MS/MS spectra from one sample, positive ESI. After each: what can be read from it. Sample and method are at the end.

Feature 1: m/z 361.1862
Masse 111.0442 Int. 100 [C6H7O2+], Masse 215.1275 Int. 95 [C11H19O4+ loss of C6H10O4], Masse 161.0812 Int. 85 [C7H13O4+], Masse 129.0548 Int. 85 [C6H9O3+], Masse 143.0706 Int. 75 [C7H11O3+], Masse 329.1754 Int. 49, Masse 283.1693 Int. 48, Masse 343.1907 Int. 47, Masse 115.0757 Int. 45 [C6H11O2+], Masse 81.0702 Int. 44 [C6H9+]
ID: Composition C17H29O8+; not identified further. May be an in-source fragment. Confidence 0.91. Retention time: 526 s.

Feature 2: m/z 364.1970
Masse 215.1282 Int. 100 [C11H19O4+ loss of C5H11NO4], Masse 187.0968 Int. 73 [C9H15O4+ loss of C7H15NO4], Masse 115.0391 Int. 33 [C5H7O3+], Masse 111.0442 Int. 18 [C6H7O2+], Masse 143.0705 Int. 11 [C7H11O3+], Masse 151.0756 Int. 9 [C9H11O2+], Masse 129.0548 Int. 7 [C6H9O3+], Masse 185.0812 Int. 7 [C9H13O4+ loss of C7H17NO4], Masse 161.0812 Int. 7 [C7H13O4+], Masse 115.0755 Int. 6 [C6H11O2+]
ID: Composition C16H30NO8+; not identified further. Confidence 1.00. Retention time: 525 s.

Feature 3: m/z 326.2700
Masse 308.2586 Int. 100 [C19H34NO2+ loss of H2O], Masse 82.0654 Int. 50 [C5H8N+], Masse 181.1590 Int. 28 [C12H21O+ loss of C7H15NO2], Masse 110.0603 Int. 18 [C6H8NO+], Masse 94.0653 Int. 15 [C6H8N+], Masse 112.0759 Int. 14 [C6H10NO+], Masse 97.1014 Int. 12 [C7H13+], Masse 80.0498 Int. 11 [C5H6N+], Masse 290.2480 Int. 10 [C19H32NO+ loss of 2 H2O], Masse 83.0858 Int. 9 [C6H11+]
ID: Composition C19H36NO3+; not identified further. Confidence 0.99. Retention time: 529 s.

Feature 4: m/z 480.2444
Masse 155.0704 Int. 100 [C8H11O3+], Masse 87.0442 Int. 44 [C4H7O2+], Masse 173.0811 Int. 28 [C8H13O4+], Masse 259.1177 Int. 24 [C12H19O6+], Masse 119.0704 Int. 21 [C5H11O3+], Masse 205.1072 Int. 20 [C9H17O5+], Masse 101.0598 Int. 19 [C5H9O2+], Masse 291.1438 Int. 18 [C13H23O7+ loss of C8H15NO4], Masse 241.1070 Int. 10 [C12H17O5+], Masse 187.0966 Int. 6 [C9H15O4+]
ID: Ion C21H38NO11+, likely [M+NH4]+ of C21H34O11; structure open. Likely class: Carboxylic acids and derivatives. Confidence 0.99. Retention time: 512 s.
Chance of each structure for C21H34O11 [M+NH4]+: 0.18 COC(=O)CC(C)OC(=O)CC(C)OC(=O)CC(C)OC(=O)CC(C)OC(=O)CC(C)O (in silico) | 0.82 none of these

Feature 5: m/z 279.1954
Masse 279.1950 Int. 100 [C17H27O3+ (precursor)], Masse 247.1694 Int. 43 [C16H23O2+ loss of CH4O], Masse 201.0550 Int. 36, Masse 163.1119 Int. 32 [C11H15O+ loss of C6H12O2], Masse 149.0963 Int. 30 [C10H13O+ loss of C7H14O2], Masse 145.1013 Int. 23 [C11H13+ loss of C6H14O3], Masse 205.1588 Int. 23 [C14H21O+ loss of C3H6O2], Masse 219.0566 Int. 21, Masse 219.1744 Int. 20 [C15H23O+ loss of C2H4O2], Masse 191.1068 Int. 17 [C12H15O2+ loss of C5H12O]
ID: Composition C17H27O3+; not identified further. Confidence 1.00. Retention time: 510 s.

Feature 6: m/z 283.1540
Masse 205.1227 Int. 100 [C13H17O2+ loss of C2H6O3], Masse 251.1281 Int. 96 [C14H19O4+ loss of CH4O], Masse 135.0442 Int. 44 [C8H7O2+ loss of C7H16O3], Masse 209.1174 Int. 29 [C12H17O3+ loss of C3H6O2], Masse 207.1383 Int. 24 [C13H19O2+ loss of C2H4O3], Masse 149.0600 Int. 13 [C9H9O2+ loss of C6H14O3], Masse 233.1174 Int. 13 [C14H17O3+ loss of CH6O2], Masse 242.1729 Int. 13, Masse 99.0805 Int. 9 [C6H11O+ loss of C9H12O4], Masse 265.1427 Int. 8
ID: Composition C15H23O5+; not identified further. Confidence 1.00. Retention time: 509 s.

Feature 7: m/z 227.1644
Masse 113.0962 Int. 100 [C7H13O+ loss of C6H10O2], Masse 85.1014 Int. 78 [C6H13+ loss of C7H10O3], Masse 149.1327 Int. 55 [C11H17+ loss of C2H6O3], Masse 227.1632 Int. 54 [C13H23O3+ (precursor)], Masse 93.0700 Int. 31 [C7H9+ loss of C6H14O3], Masse 107.0857 Int. 30 [C8H11+ loss of C5H12O3], Masse 153.1275 Int. 29 [C10H17O+ loss of C3H6O2], Masse 100.1122 Int. 29, Masse 167.1069 Int. 24 [C10H15O2+ loss of C3H8O], Masse 121.1012 Int. 24 [C9H13+ loss of C4H10O3]
ID: Composition C13H23O3+; not identified further. Confidence 1.00. Retention time: 526 s.

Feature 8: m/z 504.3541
Masse 89.0599 Int. 100 [C4H9O2+], Masse 133.0861 Int. 66 [C6H13O3+], Masse 175.1121 Int. 46 [C12H15O+], Masse 133.0650 Int. 41 [C9H9O+], Masse 413.2548 Int. 41, Masse 469.3168 Int. 37 [C26H45O7+ loss of H2O + NH3], Masse 219.1382 Int. 33 [C14H19O2+], Masse 275.2003 Int. 27 [C18H27O2+], Masse 161.0963 Int. 21 [C11H13O+], Masse 87.0442 Int. 20 [C4H7O2+]
ID: Ion C26H50NO8+, likely [M+NH4]+ of C26H46O8; structure open. Confidence 0.96. Retention time: 533 s.

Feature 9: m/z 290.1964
Masse 227.1282 Int. 100 [C12H19O4+ loss of C2H9NO], Masse 191.1069 Int. 51 [C12H15O2+ loss of C2H13NO3], Masse 241.1437 Int. 43, Masse 181.1225 Int. 40 [C11H17O2+ loss of C3H11NO3], Masse 163.1120 Int. 30 [C11H15O+ loss of C3H13NO4], Masse 209.1175 Int. 24 [C12H17O3+ loss of C2H11NO2], Masse 111.0442 Int. 21 [C6H7O2+ loss of C8H21NO3], Masse 153.1276 Int. 17 [C10H17O+ loss of C4H11NO4], Masse 135.1169 Int. 8 [C10H15+ loss of C4H13NO5], Masse 109.1013 Int. 8 [C8H13+ loss of C6H15NO5]
ID: Level 3: related to the [M+NH4]+ ion of 4-Oxododecanedioic acid, O=C(O)CCCCCCCC(=O)CCC(=O)O, with +C2H4 (+28.0313 Da). Likely C14H24O5, observed as [M+NH4]+. The formula is firmer than the structure. Retention time: 548 s.

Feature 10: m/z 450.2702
Masse 215.1283 Int. 100 [C11H19O4+], Masse 161.0812 Int. 71 [C7H13O4+], Masse 111.0443 Int. 61 [C6H7O2+], Masse 143.0706 Int. 54 [C7H11O3+], Masse 129.0548 Int. 44 [C6H9O3+], Masse 201.1124 Int. 37 [C10H17O4+], Masse 101.0599 Int. 19 [C5H9O2+], Masse 115.0756 Int. 18 [C6H11O2+], Masse 183.1020 Int. 18 [C10H15O3+], Masse 147.0654 Int. 17 [C6H11O4+]
ID: Ion C21H40NO9+, likely [M+NH4]+ of C21H36O9; structure open. Confidence 0.98. Retention time: 526 s.

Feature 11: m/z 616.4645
Masse 117.0912 Int. 100 [C6H13O2+], Masse 175.1332 Int. 44 [C9H19O3+], Masse 117.0548 Int. 19 [C5H9O3+], Masse 233.1758 Int. 15 [C12H25O4+], Masse 115.0756 Int. 15 [C6H11O2+], Masse 89.0599 Int. 8 [C4H9O2+], Masse 133.0861 Int. 7 [C6H13O3+], Masse 447.3489 Int. 7, Masse 99.0805 Int. 6 [C6H11O+], Masse 157.1222 Int. 6 [C9H17O2+]
ID: [M+NH4]+ of C30H62O11: PPG (10), CC(O)COC(C)COC(C)COC(C)COC(C)COC(C)COC(C)COC(C)COC(C)COC(C)CO, or an isomer much like it. Likely class: Organooxygen compounds. Confidence 0.91. Retention time: 547 s.
Chance of each structure for C30H62O11 [M+NH4]+: 0.46 PPG (10), CC(O)COC(C)COC(C)COC(C)COC(C)COC(C)COC(C)COC(C)COC(C)COC(C)CO | 0.10 CC(O)COC(C)COC(C)COC(C)COC(C)COCC(C)OCC(C)OCC(C)OCC(C)OCC(C)O | 0.44 none of these

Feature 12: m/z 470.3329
Masse 183.1382 Int. 100 [C11H19O2+], Masse 89.0598 Int. 76 [C4H9O2+], Masse 171.1382 Int. 59 [C10H19O2+], Masse 139.1119 Int. 55 [C9H15O+], Masse 133.0860 Int. 47 [C6H13O3+], Masse 99.0441 Int. 31 [C5H7O2+], Masse 421.2797 Int. 21 [C21H41O8+ loss of CH7NO], Masse 177.1123 Int. 21 [C8H17O4+], Masse 121.1013 Int. 17 [C9H13+], Masse 81.0701 Int. 11 [C6H9+]
ID: Ion C22H48NO9+, likely [M+NH4]+ of C22H44O9; structure open. Likely class: Fatty Acyls. Confidence 1.00. Retention time: 508 s.

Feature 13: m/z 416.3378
Masse 85.0287 Int. 100 [C4H5O2+], Masse 416.3385 Int. 83 [C23H46NO5+ (precursor)], Masse 99.0442 Int. 19 [C5H7O2+], Masse 339.2545 Int. 9 [C20H35O4+ loss of C3H11NO], Masse 367.1761 Int. 7, Masse 289.1442 Int. 5, Masse 335.1503 Int. 5, Masse 127.0754 Int. 5 [C7H11O2+], Masse 81.0702 Int. 4 [C6H9+], Masse 307.1549 Int. 4
ID: [M+H]+ of CAR 16:0;O, C23H45NO5 (rule-based lipid annotation). Only the carbons, unsaturation and extra oxygens of the chain are known. Retention time: 531 s.

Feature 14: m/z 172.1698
Masse 172.1698 Int. 100 [C10H22NO+ (precursor)], Masse 88.0759 Int. 18 [C4H10NO+ loss of C6H12], Masse 102.0915 Int. 10 [C5H12NO+ loss of C5H10], Masse 89.0711 Int. 3, Masse 109.1015 Int. 3 [C8H13+ loss of C2H9NO], Masse 116.1071 Int. 3 [C6H14NO+ loss of C4H8], Masse 112.0759 Int. 2, Masse 90.0745 Int. 1, Masse 81.0701 Int. 1 [C6H9+ loss of C4H13NO]
ID: Ion C10H22NO+, likely [M+H]+ of C10H21NO; structure open. Confidence 0.97. Retention time: 543 s.
Chance of each structure for C10H21NO [M+H]+: 0.20 Decanamide, CCCCCCCCCC(N)=O | 0.80 none of these

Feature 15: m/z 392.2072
Masse 207.1019 Int. 100 [C12H15O3+ loss of C9H15NO3], Masse 209.1173 Int. 22 [C12H17O3+ loss of C9H13NO3], Masse 135.0805 Int. 14 [C9H11O+], Masse 159.1204 Int. 9, Masse 375.1803 Int. 5 [C21H27O6+ loss of NH3], Masse 147.0806 Int. 4 [C10H11O+]
ID: Ion C21H30NO6+, likely [M+NH4]+ of C21H26O6; structure open. Likely class: Benzene and substituted derivatives. Confidence 0.97. Retention time: 520 s.

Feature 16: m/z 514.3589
Masse 117.0547 Int. 100 [C5H9O3+], Masse 171.1381 Int. 89 [C10H19O2+], Masse 89.0598 Int. 89 [C4H9O2+], Masse 183.1382 Int. 77 [C11H19O2+], Masse 133.0860 Int. 76 [C6H13O3+], Masse 139.1119 Int. 46 [C9H15O+], Masse 99.0441 Int. 25 [C5H7O2+], Masse 465.3059 Int. 20 [C23H45O9+ loss of CH7NO], Masse 177.1123 Int. 17 [C8H17O4+], Masse 121.1013 Int. 15 [C9H13+]
ID: Ion C24H52NO10+, likely [M+NH4]+ of C24H48O10; structure open. Confidence 0.98. Retention time: 512 s.

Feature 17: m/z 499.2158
Masse 499.2154 Int. 100 [C22H36NaO11+ (precursor)], Masse 309.1310 Int. 24 [C14H22NaO6+ loss of C8H14O5], Masse 295.1153 Int. 21 [C13H20NaO6+], Masse 395.1687 Int. 19 [C18H28NaO8+ loss of C4H8O3], Masse 209.0789 Int. 18 [C9H14NaO4+], Masse 313.1258 Int. 14 [C13H22NaO7+ loss of C9H14O4], Masse 299.1101 Int. 12 [C12H20NaO7+], Masse 213.0737 Int. 9 [C8H14NaO5+], Masse 223.0949 Int. 8 [C10H16NaO4+], Masse 195.0634 Int. 7 [C8H12NaO4+]
ID: Ion C22H36NaO11+, likely [M+Na]+ of C22H36O11; structure open. Confidence 0.97. Retention time: 548 s.

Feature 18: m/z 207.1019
Masse 121.0650 Int. 100 [C8H9O+ loss of C4H6O2], Masse 87.0443 Int. 34 [C4H7O2+ loss of C8H8O], Masse 207.1012 Int. 19 [C12H15O3+ (precursor)], Masse 147.0807 Int. 15 [C10H11O+ loss of C2H4O2], Masse 147.1169 Int. 15, Masse 119.0857 Int. 14 [C9H11+ loss of C3H4O3], Masse 133.1012 Int. 11 [C10H13+ loss of C2H2O3], Masse 105.0700 Int. 10 [C8H9+ loss of C4H6O3], Masse 91.0543 Int. 9 [C7H7+ loss of C5H8O3], Masse 133.0648 Int. 6 [C9H9O+ loss of C3H6O2]
ID: Composition C12H15O3+; not identified further. Confidence 1.00. Retention time: 530 s.

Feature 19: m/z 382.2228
Masse 347.1859 Int. 100 [C20H27O5+ loss of H2O + NH3], Masse 365.1967 Int. 81 [C20H29O6+ loss of NH3], Masse 287.1635 Int. 25, Masse 333.1700 Int. 25 [C19H25O5+ loss of CH7NO], Masse 305.1748 Int. 22 [C18H25O4+ loss of C2H7NO2], Masse 315.1589 Int. 20 [C19H23O4+ loss of CH9NO2], Masse 323.1855 Int. 20 [C18H27O5+ loss of C2H5NO], Masse 161.1328 Int. 19 [C12H17+], Masse 259.1695 Int. 18 [C17H23O2+ loss of C3H9NO4], Masse 319.1897 Int. 16
ID: Ion C20H32NO6+, likely [M+NH4]+ of C20H28O6; structure open. Confidence 0.95. Retention time: 535 s.

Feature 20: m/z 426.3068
Masse 171.1382 Int. 100 [C10H19O2+], Masse 89.0599 Int. 44 [C4H9O2+], Masse 133.0861 Int. 38 [C6H13O3+], Masse 183.1382 Int. 24 [C11H19O2+], Masse 99.0442 Int. 20 [C5H7O2+], Masse 377.2530 Int. 16 [C19H37O7+ loss of CH7NO], Masse 377.1577 Int. 13, Masse 139.1119 Int. 10 [C9H15O+], Masse 331.1540 Int. 9, Masse 317.1386 Int. 8
ID: Ion C20H44NO8+, likely [M+NH4]+ of C20H40O8; structure open. Confidence 0.98. Retention time: 536 s.

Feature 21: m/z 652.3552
Masse 187.0967 Int. 100 [C9H15O4+], Masse 245.1386 Int. 92 [C12H21O5+], Masse 111.0442 Int. 66 [C6H7O2+], Masse 373.1863 Int. 32 [C18H29O8+], Masse 129.0547 Int. 29 [C6H9O3+], Masse 169.0862 Int. 28 [C9H13O3+], Masse 227.1281 Int. 24 [C12H19O4+], Masse 101.0598 Int. 19 [C5H9O2+], Masse 617.3181 Int. 19 [C30H49O13+ loss of H2O + NH3], Masse 431.2282 Int. 17 [C21H35O9+]
ID: Ion C30H54NO14+, likely [M+NH4]+ of C30H50O14; structure open. Likely class: Carboxylic acids and derivatives. Confidence 0.92. Retention time: 548 s.

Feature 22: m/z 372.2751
Masse 372.2752 Int. 100 [C20H38NO5+ (precursor)], Masse 115.0392 Int. 47 [C5H7O3+], Masse 313.2010 Int. 17 [C17H29O5+ loss of C3H9N], Masse 187.0604 Int. 12 [C8H11O5+ loss of C12H27N], Masse 295.1902 Int. 8 [C17H27O4+ loss of C3H11NO], Masse 181.1590 Int. 8 [C12H21O+ loss of C8H17NO4], Masse 97.1013 Int. 7 [C7H13+], Masse 83.0858 Int. 6 [C6H11+], Masse 81.0701 Int. 3 [C6H9+], Masse 121.1013 Int. 3 [C9H13+]
ID: Ion formula probably C20H38NO5+. Confidence 0.81. Retention time: 539 s.

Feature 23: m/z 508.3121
Masse 273.1698 Int. 100 [C14H25O5+], Masse 201.1123 Int. 67 [C10H17O4+], Masse 401.2175 Int. 45, Masse 111.0442 Int. 43 [C6H7O2+], Masse 129.0547 Int. 27 [C6H9O3+], Masse 473.2751 Int. 26 [C24H41O9+ loss of H2O + NH3], Masse 101.0599 Int. 16 [C5H9O2+], Masse 183.1018 Int. 9 [C10H15O3+], Masse 147.0654 Int. 7 [C6H11O4+], Masse 83.0493 Int. 5 [C5H7O+]
ID: Ion C24H46NO10+, likely [M+NH4]+ of C24H42O10; structure open. Confidence 0.99. Retention time: 524 s.
Chance of each structure for C24H42O10 [M+NH4]+: 0.40 O=C(CCCCC(=O)OCCCCOC(=O)CCCCC(=O)OCCCCO)OCCCCO | 0.60 none of these

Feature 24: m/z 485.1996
Masse 485.1997 Int. 100 [C21H34NaO11+ (precursor)], Masse 295.1150 Int. 39 [C13H20NaO6+ loss of C8H14O5], Masse 299.1098 Int. 26 [C12H20NaO7+ loss of C9H14O4], Masse 381.1523 Int. 21 [C17H26NaO8+ loss of C4H8O3], Masse 209.0786 Int. 17 [C9H14NaO4+], Masse 195.0629 Int. 15 [C8H12NaO4+], Masse 213.0735 Int. 14 [C8H14NaO5+], Masse 385.1472 Int. 8 [C16H26NaO9+ loss of C5H8O2], Masse 281.0993 Int. 8 [C12H18NaO6+]
ID: Ion C21H34NaO11+, likely [M+Na]+ of C21H34O11; structure open. Likely class: Carboxylic acids and derivatives. Confidence 1.00. Retention time: 511 s.
Chance of each structure for C21H34O11 [M+Na]+: 0.23 COC(=O)CC(C)OC(=O)CC(C)OC(=O)CC(C)OC(=O)CC(C)OC(=O)CC(C)O (in silico) | 0.77 none of these

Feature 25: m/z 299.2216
Masse 113.0962 Int. 100 [C7H13O+ loss of C10H18O3], Masse 85.1014 Int. 74 [C6H13+], Masse 249.1851 Int. 39 [C16H25O2+ loss of CH6O2], Masse 95.0856 Int. 35 [C7H11+], Masse 155.1069 Int. 35 [C9H15O2+ loss of C8H16O2], Masse 107.0857 Int. 34 [C8H11+ loss of C9H20O4], Masse 203.1797 Int. 34 [C15H23+ loss of C2H8O4], Masse 165.1276 Int. 32 [C11H17O+ loss of C6H14O3], Masse 139.0755 Int. 28 [C8H11O2+ loss of C9H20O2], Masse 119.0856 Int. 25 [C9H11+ loss of C8H20O4]
ID: Ion C17H31O4+, likely [M+H]+ of C17H30O4; structure open. Confidence 0.96. Retention time: 506 s.

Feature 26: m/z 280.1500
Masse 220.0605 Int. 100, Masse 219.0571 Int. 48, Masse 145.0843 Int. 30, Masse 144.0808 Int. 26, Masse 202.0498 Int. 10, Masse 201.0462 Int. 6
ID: Not annotated. Retention time: 502 s.

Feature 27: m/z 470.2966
Masse 117.0548 Int. 100 [C5H9O3+], Masse 145.0862 Int. 79 [C7H13O3+], Masse 227.1069 Int. 50 [C15H15O2+], Masse 245.1174 Int. 44 [C15H17O3+], Masse 181.1014 Int. 36 [C14H13+], Masse 199.1119 Int. 35 [C14H15O+], Masse 421.1889 Int. 27, Masse 343.1540 Int. 23, Masse 99.0441 Int. 19 [C5H7O2+], Masse 403.1748 Int. 19
ID: Ion C21H44NO10+, likely [M+NH4]+ of C21H40O10; structure open. Likely class: Carboxylic acids and derivatives. Confidence 0.94. Retention time: 515 s.

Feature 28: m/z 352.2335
Masse 173.0810 Int. 100 [C8H13O4+ loss of C8H21NO3], Masse 129.0547 Int. 38 [C6H9O3+], Masse 101.0598 Int. 30 [C5H9O2+], Masse 99.0441 Int. 23 [C5H7O2+], Masse 189.1487 Int. 12 [C10H21O3+ loss of C6H13NO4], Masse 101.0962 Int. 8 [C6H13O+], Masse 89.0598 Int. 4 [C4H9O2+]
ID: Ion C16H34NO7+, likely [M+NH4]+ of C16H30O7; structure open. Confidence 0.98. Retention time: 524 s.
Chance of each structure for C16H30O7 [M+NH4]+: 0.18 CCCCOCCOCCOCCOC(=O)CCCC(=O)OC (in silico) | 0.82 none of these

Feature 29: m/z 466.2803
Masse 223.1331 Int. 100 [C13H19O3+], Masse 135.0805 Int. 70 [C9H11O+], Masse 179.1068 Int. 48 [C11H15O2+], Masse 267.1591 Int. 18 [C15H23O4+ loss of C10H17NO3], Masse 89.0598 Int. 7, Masse 133.0860 Int. 6, Masse 107.0491 Int. 5 [C7H7O+], Masse 161.0962 Int. 5 [C11H13O+]
ID: Composition C25H40NO7+; not identified further. Likely class: Benzene and substituted derivatives. Confidence 1.00. Retention time: 503 s.

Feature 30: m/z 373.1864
Masse 187.0966 Int. 100 [C9H15O4+ loss of C9H14O4], Masse 111.0441 Int. 66 [C6H7O2+], Masse 373.1864 Int. 33 [C18H29O8+ (precursor)], Masse 129.0547 Int. 31 [C6H9O3+], Masse 101.0598 Int. 25 [C5H9O2+], Masse 169.0862 Int. 18 [C9H13O3+], Masse 83.0493 Int. 13 [C5H7O+], Masse 227.1280 Int. 11 [C12H19O4+ loss of C6H10O4], Masse 147.0653 Int. 8 [C6H11O4+], Masse 245.1385 Int. 6 [C12H21O5+ loss of C6H8O3]
ID: Composition C18H29O8+; not identified further. Confidence 0.96. Retention time: 541 s.

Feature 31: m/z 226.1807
Masse 226.1805 Int. 100 [C13H24NO2+ (precursor)], Masse 180.1750 Int. 71 [C12H22N+ loss of CH2O2], Masse 163.1484 Int. 31 [C12H19+ loss of CH5NO2], Masse 81.0702 Int. 24 [C6H9+ loss of C7H15NO2], Masse 83.0858 Int. 22 [C6H11+ loss of C7H13NO2], Masse 95.0857 Int. 20 [C7H11+ loss of C6H13NO2], Masse 107.0857 Int. 17 [C8H11+ loss of C5H13NO2], Masse 121.1014 Int. 15 [C9H13+ loss of C4H11NO2], Masse 97.1014 Int. 14 [C7H13+ loss of C6H11NO2], Masse 181.1589 Int. 11 [C12H21O+ loss of CH3NO]
ID: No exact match. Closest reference: Brassylic acid, O=C(O)CCCCCCCCCCCC(=O)O ([M+H-H2O]+ 227.1642), shifted by -0.9840 (+HN -O). Ion formula C13H24NO2+. Probably O replaced by NH (such as acid to amide); the site is not known. The link is tentative. Retention time: 546 s.

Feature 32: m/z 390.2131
Masse 187.0966 Int. 100 [C9H15O4+], Masse 373.1862 Int. 82 [C18H29O8+ loss of NH3], Masse 111.0441 Int. 52 [C6H7O2+], Masse 129.0547 Int. 22 [C6H9O3+], Masse 169.0861 Int. 18 [C9H13O3+], Masse 101.0598 Int. 16 [C5H9O2+], Masse 227.1280 Int. 12 [C12H19O4+ loss of C6H13NO4], Masse 245.1384 Int. 9 [C12H21O5+ loss of C6H11NO3], Masse 83.0493 Int. 8 [C5H7O+], Masse 147.0653 Int. 6 [C6H11O4+]
ID: Composition C18H32NO8+; not identified further. Likely class: Carboxylic acids and derivatives. Confidence 1.00. Retention time: 540 s.

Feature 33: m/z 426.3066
Masse 183.1382 Int. 100 [C11H19O2+], Masse 139.1119 Int. 57 [C9H15O+], Masse 89.0598 Int. 47 [C4H9O2+], Masse 133.0860 Int. 44 [C6H13O3+], Masse 99.0441 Int. 34 [C5H7O2+], Masse 171.1381 Int. 31 [C10H19O2+], Masse 377.2537 Int. 25 [C19H37O7+ loss of CH7NO], Masse 121.1013 Int. 16 [C9H13+], Masse 239.1490 Int. 12 [C10H23O6+ loss of C10H21NO2], Masse 81.0701 Int. 12 [C6H9+]
ID: Ion C20H44NO8+, likely [M+NH4]+ of C20H40O8; structure open. Confidence 0.99. Retention time: 504 s.
Chance of each structure for C20H40O8 [M+NH4]+: 0.13 COC(=O)CCCCCCCCOCCOCCOCCOCCOCCO (in silico) | 0.87 none of these

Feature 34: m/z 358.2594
Masse 358.2591 Int. 100 [C19H36NO5+ (precursor)], Masse 115.0390 Int. 37 [C5H7O3+], Masse 299.1851 Int. 25 [C16H27O5+ loss of C3H9N], Masse 83.0857 Int. 17 [C6H11+], Masse 167.1432 Int. 15 [C11H19O+ loss of C8H17NO4], Masse 281.1746 Int. 11 [C16H25O4+ loss of C3H11NO], Masse 187.0602 Int. 10 [C8H11O5+ loss of C11H25N], Masse 97.1012 Int. 6 [C7H13+], Masse 149.1326 Int. 6 [C11H17+], Masse 81.0701 Int. 4 [C6H9+]
ID: Composition C19H36NO5+; not identified further. Confidence 0.93. Retention time: 503 s.

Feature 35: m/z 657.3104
Masse 657.3104 Int. 100 [C30H50NaO14+ (precursor)], Masse 413.1788 Int. 38 [C18H30NaO9+], Masse 227.0894 Int. 23 [C9H16NaO5+], Masse 453.2101 Int. 20 [C21H34NaO9+], Masse 111.0442 Int. 12 [C6H7O2+], Masse 267.1205 Int. 10 [C12H20NaO5+], Masse 245.1385 Int. 7 [C12H21O5+], Masse 187.0967 Int. 7 [C9H15O4+], Masse 129.0547 Int. 4 [C6H9O3+], Masse 101.0598 Int. 3 [C5H9O2+]
ID: Ion C30H50NaO14+, likely [M+Na]+ of C30H50O14; structure open. Likely class: Carboxylic acids and derivatives. Confidence 0.96. Retention time: 542 s.

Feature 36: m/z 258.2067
Masse 226.1805 Int. 100 [C13H24NO2+ loss of CH4O], Masse 180.1749 Int. 22 [C12H22N+ loss of C2H6O3], Masse 163.1483 Int. 21 [C12H19+ loss of C2H9NO3], Masse 181.1589 Int. 10 [C12H21O+ loss of C2H7NO2], Masse 173.1327 Int. 8 [C13H17+ loss of CH11NO3], Masse 81.0701 Int. 8 [C6H9+ loss of C8H19NO3], Masse 107.0856 Int. 7 [C8H11+ loss of C6H17NO3], Masse 95.0856 Int. 7 [C7H11+ loss of C7H17NO3], Masse 83.0857 Int. 6 [C6H11+ loss of C8H17NO3], Masse 121.1013 Int. 6 [C9H13+ loss of C5H15NO3]
ID: Composition C14H28NO3+; not identified further. Likely class: Fatty Acyls. Confidence 1.00. Retention time: 546 s.

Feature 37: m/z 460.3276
Masse 89.0599 Int. 100, Masse 133.0862 Int. 74, Masse 425.2906 Int. 63 [C24H41O6+ loss of H2O + NH3], Masse 85.0287 Int. 61 [C4H5O2+], Masse 369.2293 Int. 54, Masse 133.0650 Int. 48 [C9H9O+], Masse 175.1120 Int. 48 [C12H15O+], Masse 275.2008 Int. 36, Masse 219.1384 Int. 34 [C14H19O2+], Masse 147.0805 Int. 33 [C10H11O+]
ID: Ion C24H46NO7+, likely [M+NH4]+ of C24H42O7; structure open. Confidence 0.95. Retention time: 530 s.

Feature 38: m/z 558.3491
Masse 117.0547 Int. 100 [C5H9O3+], Masse 143.1068 Int. 23 [C8H15O2+], Masse 155.1068 Int. 15 [C9H15O2+], Masse 111.0806 Int. 12 [C7H11O+], Masse 83.0857 Int. 11 [C6H11+], Masse 161.0811 Int. 11 [C7H13O4+], Masse 117.0911 Int. 8 [C6H13O2+], Masse 89.0599 Int. 5 [C4H9O2+]
ID: Ion C25H52NO12+, likely [M+NH4]+ of C25H48O12; structure open. Likely class: Carboxylic acids and derivatives. Confidence 0.98. Retention time: 500 s.

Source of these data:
Source given for the study: environmental samples
MS platform: Q Exactive
Setting: coral reef, Moorea
Material: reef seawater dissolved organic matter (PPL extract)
Extract: solid-phase extraction (PPL)
Title: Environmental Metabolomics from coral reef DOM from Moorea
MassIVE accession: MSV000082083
